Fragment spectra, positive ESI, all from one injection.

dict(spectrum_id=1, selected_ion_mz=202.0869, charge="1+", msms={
    96.9416: 1,
    115.0560: 2,
    128.0498: (25, "C9H6N+ (C3H6O2 lost)"),
    142.0668: 4,
    143.0728: 7,
    146.0614: (13, "C9H8NO+ (C3H4O lost)"),
    147.0638: 2,
    155.0724: 1,
    156.0807: (100, "C11H10N+ (CH2O2 lost)"),
    157.0840: 11,
    184.0769: (33, "C12H10NO+ (H2O lost)"),
    185.0795: 4,
    202.0868: (1, "precursor")
})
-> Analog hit: 1-Methylindole-3-carboxylic acid | Cn1cc(C(=O)O)c2ccccc21 | [M+H]+ | delta +26.0157 | +C2H2. Formula C12H11NO2, [M+H]+. Likely change: C2H2 more (two carbons and a double bond). Treat the relationship as a lead only. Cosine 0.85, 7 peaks. Observed at 1.2 min.

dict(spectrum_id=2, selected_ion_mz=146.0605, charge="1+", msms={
    95.0514: 2,
    101.0394: 3,
    105.0483: 2,
    119.0477: 2,
    122.0198: 3,
    128.0495: (100, "C9H6N+ (H2O lost)"),
    129.0513: 17,
    146.0605: (46, "precursor")
})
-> Composition C9H8NO+; not identified further. Possibly formed in the source. Observed at 1.4 min.

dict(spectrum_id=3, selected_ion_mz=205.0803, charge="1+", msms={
    84.9562: 5,
    106.0664: (15, "C7H8N+ (C4H5NS lost)"),
    131.0646: 5,
    163.0327: (12, "C8H7N2S+ (C3H6 lost)"),
    164.0408: (100, "C8H8N2S+•"),
    165.0435: 12
})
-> Likely formula C11H12N2S ([M+H]+, ion C11H13N2S+). Observed at 3.3 min.
Chance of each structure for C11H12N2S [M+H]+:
  6-methyl-2-prop-2-enylsulfanyl-1H-benzimidazole, C=CCSc1nc2ccc(C)cc2[nH]1 (0.38)
  4-methyl-2-prop-2-enylsulfanyl-1H-benzimidazole, C=CCSc1nc2c(C)cccc2[nH]1 (0.04)
  not listed (0.58)

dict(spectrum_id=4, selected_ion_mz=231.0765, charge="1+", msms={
    84.9601: 1,
    127.9380: 1,
    128.0496: (100, "C9H6N+ (C3H5NO3 lost)"),
    129.0537: 10,
    146.0602: (94, "C9H8NO+ (C3H3NO2 lost)"),
    147.0633: 10,
    156.0439: 4,
    174.0546: (7, "C10H8NO2+ (C2H3NO lost)"),
    175.0577: 1,
    181.0529: 1,
    185.0712: (6, "C11H9N2O+ (CH2O2 lost)"),
    231.0741: 1
})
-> Likely formula C12H10N2O3 ([M+H]+, ion C12H11N2O3+). Observed at 3.8 min.
Chance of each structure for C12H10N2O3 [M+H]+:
  2-(quinoline-2-carbonylamino)acetic acid, O=C(O)CNC(=O)c1ccc2ccccc2n1 (0.48)
  2-(isoquinoline-1-carbonylamino)acetic acid, O=C(O)CNC(=O)c1nccc2ccccc12 (in silico) (0.04)
  not listed (0.48)

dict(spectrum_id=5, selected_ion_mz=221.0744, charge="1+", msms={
    119.0618: 6,
    131.0605: (17, "C8H7N2+ (C3H6OS lost)"),
    132.0668: 33,
    133.0729: 7,
    147.0565: (43, "C8H7N2O+ (C3H6S lost)"),
    148.0627: (68, "C8H8N2O+•"),
    163.0352: 6,
    180.0345: (100, "C8H8N2OS+•"),
    181.0409: 23
})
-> Best formula C11H12N2OS as [M+H]+; not identified further. Observed at 3.8 min.

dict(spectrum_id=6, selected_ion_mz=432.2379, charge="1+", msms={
    107.0849: (17, "C8H11+"),
    119.0857: (100, "C9H11+"),
    120.0882: 10,
    124.9915: 5,
    129.0555: (5, "C6H9O3+"),
    133.0632: 6,
    135.0806: (57, "C9H11O+"),
    136.0838: 6,
    143.0034: 4,
    144.0256: 7,
    153.0316: 13,
    166.0388: 18,
    169.0509: (7, "C8H9O4+"),
    175.0443: 9,
    178.0576: 6,
    185.0134: 10,
    203.0224: 6,
    233.0760: 10
})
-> Composition C24H34NO6+; not identified further. Observed at 5.7 min.

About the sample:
Source: Diceros bicornis
Instrument: maXis
Preparation in this study: Serum extracted with methanol; C18 reversed-phase UHPLC on Bruker maXis Q-TOF, positive mode LC-MS/MS.
Run details: material: serum; treatment: digested; extract: methanol
Data set: SD Zoo - Rhino serum - 2020
